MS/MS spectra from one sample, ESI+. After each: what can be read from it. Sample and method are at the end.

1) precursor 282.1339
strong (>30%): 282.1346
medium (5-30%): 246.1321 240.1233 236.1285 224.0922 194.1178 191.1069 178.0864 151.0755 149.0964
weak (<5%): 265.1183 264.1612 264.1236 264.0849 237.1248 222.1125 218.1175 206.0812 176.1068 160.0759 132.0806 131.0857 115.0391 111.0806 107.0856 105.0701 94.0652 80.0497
C14H20NO5+; most likely C14H19NO5 as [M+H]+. No structure assigned. Likely class: Carboxylic acids and derivatives. Retention 2.0 min.
Chance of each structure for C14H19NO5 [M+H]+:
0.22 CC(=O)C=CC=C(C)C1CNC(C(=O)O)C1CC(=O)O (in silico)
0.78 other
Annotated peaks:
80.0497: C5H6N+
94.0652: C6H8N+
105.0701: C8H9+
107.0856: C8H11+
111.0806: C7H11O+
115.0391: C5H7O3+
131.0857: C10H11+
132.0806: C9H10N+
149.0964: C10H13O+
151.0755: C9H11O2+
160.0759: C10H10NO+
176.1068: C11H14NO+
178.0864: C10H12NO2+
191.1069: C12H15O2+
194.1178: C11H16NO2+
206.0812: C11H12NO3+
218.1175: C13H16NO2+
222.1125: C12H16NO3+
224.0922: C11H14NO4+
236.1285: C13H18NO3+
240.1233: C12H18NO4+
264.1236: C14H18NO4+
282.1346: C14H20NO5+ precursor

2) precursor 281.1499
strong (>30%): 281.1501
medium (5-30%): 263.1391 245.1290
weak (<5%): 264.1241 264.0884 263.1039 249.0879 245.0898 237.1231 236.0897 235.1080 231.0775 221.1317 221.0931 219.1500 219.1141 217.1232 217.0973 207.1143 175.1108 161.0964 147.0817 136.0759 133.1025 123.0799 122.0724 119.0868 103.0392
The ion is C14H21N2O4+. Retention 2.0 min.
Annotated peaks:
123.0799: C8H11O+
136.0759: C8H10NO+
235.1080: C12H15N2O3+
245.1290: C14H17N2O2+
263.1391: C14H19N2O3+
264.1241: C14H18NO4+
281.1501: C14H21N2O4+ precursor

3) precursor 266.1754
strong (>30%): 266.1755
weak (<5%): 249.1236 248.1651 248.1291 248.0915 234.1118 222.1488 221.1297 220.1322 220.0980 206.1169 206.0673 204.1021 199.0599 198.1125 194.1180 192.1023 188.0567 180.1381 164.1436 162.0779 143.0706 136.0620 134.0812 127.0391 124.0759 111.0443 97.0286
The ion is C15H24NO3+. Retention 2.0 min.
Annotated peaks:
97.0286: C5H5O2+
111.0443: C6H7O2+
124.0759: C7H10NO+
127.0391: C6H7O3+
134.0812: C5H12NO3+
143.0706: C7H11O3+
164.1436: C11H18N+
180.1381: C11H18NO+
192.1023: C11H14NO2+
194.1180: C11H16NO2+
198.1125: C10H16NO3+
204.1021: C12H14NO2+
206.1169: C12H16NO2+
222.1488: C13H20NO2+
248.1651: C15H22NO2+
266.1755: C15H24NO3+ precursor

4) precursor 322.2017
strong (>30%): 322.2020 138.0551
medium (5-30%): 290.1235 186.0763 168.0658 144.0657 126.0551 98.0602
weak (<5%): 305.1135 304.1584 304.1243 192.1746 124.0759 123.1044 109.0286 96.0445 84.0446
The ion is C18H28NO4+. Retention 2.0 min.
Annotated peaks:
84.0446: C4H6NO+
96.0445: C5H6NO+
98.0602: C5H8NO+
126.0551: C6H8NO2+
138.0551: C7H8NO2+
144.0657: C6H10NO3+
168.0658: C8H10NO3+
186.0763: C8H12NO4+
322.2020: C18H28NO4+ precursor

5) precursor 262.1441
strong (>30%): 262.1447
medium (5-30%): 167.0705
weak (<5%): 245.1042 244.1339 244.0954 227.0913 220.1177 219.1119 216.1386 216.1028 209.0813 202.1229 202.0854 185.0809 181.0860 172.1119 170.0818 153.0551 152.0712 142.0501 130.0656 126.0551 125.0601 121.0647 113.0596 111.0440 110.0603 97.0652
Ion formula probably C15H20NO3+. Retention 2.0 min.
Chance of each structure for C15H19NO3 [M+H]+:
0.10 O=C1CC2C(=CCN3C(=O)CC4CCCCC423)CO1
0.90 other
Annotated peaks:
97.0652: C6H9O+
110.0603: C6H8NO+
111.0440: C6H7O2+
113.0596: C6H9O2+
121.0647: C8H9O+
125.0601: C7H9O2+
126.0551: C6H8NO2+
130.0656: C9H8N+
142.0501: C6H8NO3+
152.0712: C8H10NO2+
153.0551: C8H9O3+
167.0705: C9H11O3+
170.0818: C8H12NO3+
172.1119: C12H14N+
181.0860: C10H13O3+
202.1229: C13H16NO+
216.1028: C13H14NO2+
216.1386: C14H18NO+
244.1339: C15H18NO2+
262.1447: C15H20NO3+ precursor

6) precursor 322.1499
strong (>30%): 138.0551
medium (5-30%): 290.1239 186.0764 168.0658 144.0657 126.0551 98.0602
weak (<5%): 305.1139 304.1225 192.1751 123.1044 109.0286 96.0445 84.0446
C13H24NO8+; most likely C13H23NO8 as [M+H]+. No structure assigned. Likely class: Organooxygen compounds. Retention 2.0 min.
Chance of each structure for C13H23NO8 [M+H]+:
0.30 COC(=O)C(C)OC1C(O)C(CO)OC(OC)C1NC(C)=O
0.03 CC(=O)NC1C(OCCCCC(=O)O)OC(CO)C(O)C1O
0.67 other
Annotated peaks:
96.0445: C5H6NO+
98.0602: C5H8NO+
126.0551: C6H8NO2+
138.0551: C7H8NO2+
144.0657: C6H10NO3+
168.0658: C8H10NO3+
186.0764: C8H12NO4+
290.1239: C12H20NO7+

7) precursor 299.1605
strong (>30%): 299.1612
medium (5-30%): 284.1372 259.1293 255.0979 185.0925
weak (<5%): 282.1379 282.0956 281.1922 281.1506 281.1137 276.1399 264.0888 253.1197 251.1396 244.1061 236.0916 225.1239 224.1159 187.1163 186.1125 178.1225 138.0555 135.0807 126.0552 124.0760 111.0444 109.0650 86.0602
C14H23N2O5+; most likely C14H22N2O5 as [M+H]+. No structure assigned. Retention 2.1 min.
Annotated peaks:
86.0602: C4H8NO+
109.0650: C7H9O+
111.0444: C6H7O2+
124.0760: C7H10NO+
126.0552: C6H8NO2+
135.0807: C9H11O+
138.0555: C7H8NO2+
178.1225: C11H16NO+
185.0925: C8H13N2O3+
186.1125: C9H16NO3+
224.1159: C11H16N2O3+•
225.1239: C11H17N2O3+
236.0916: C12H14NO4+
244.1061: C10H16N2O5+•
251.1396: C13H19N2O3+
255.0979: C11H15N2O5+
259.1293: C11H19N2O5+
281.1506: C14H21N2O4+
284.1372: C13H20N2O5+•
299.1612: C14H23N2O5+ precursor

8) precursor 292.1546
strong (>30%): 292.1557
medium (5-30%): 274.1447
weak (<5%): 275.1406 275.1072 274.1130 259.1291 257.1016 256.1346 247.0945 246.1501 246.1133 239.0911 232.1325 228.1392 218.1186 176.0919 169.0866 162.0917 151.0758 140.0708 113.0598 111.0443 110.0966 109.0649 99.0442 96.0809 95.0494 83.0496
The ion is C16H22NO4+. Retention 2.1 min.
Annotated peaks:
83.0496: C5H7O+
95.0494: C6H7O+
96.0809: C6H10N+
99.0442: C5H7O2+
109.0649: C7H9O+
110.0966: C7H12N+
111.0443: C6H7O2+
113.0598: C6H9O2+
140.0708: C7H10NO2+
151.0758: C9H11O2+
162.0917: C10H12NO+
169.0866: C9H13O3+
176.0919: C7H14NO4+
218.1186: C13H16NO2+
228.1392: C15H18NO+
232.1325: C14H18NO2+
246.1133: C14H16NO3+
246.1501: C15H20NO2+
274.1447: C16H20NO3+
292.1557: C16H22NO4+ precursor

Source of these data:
Acquired on: Q Exactive
Study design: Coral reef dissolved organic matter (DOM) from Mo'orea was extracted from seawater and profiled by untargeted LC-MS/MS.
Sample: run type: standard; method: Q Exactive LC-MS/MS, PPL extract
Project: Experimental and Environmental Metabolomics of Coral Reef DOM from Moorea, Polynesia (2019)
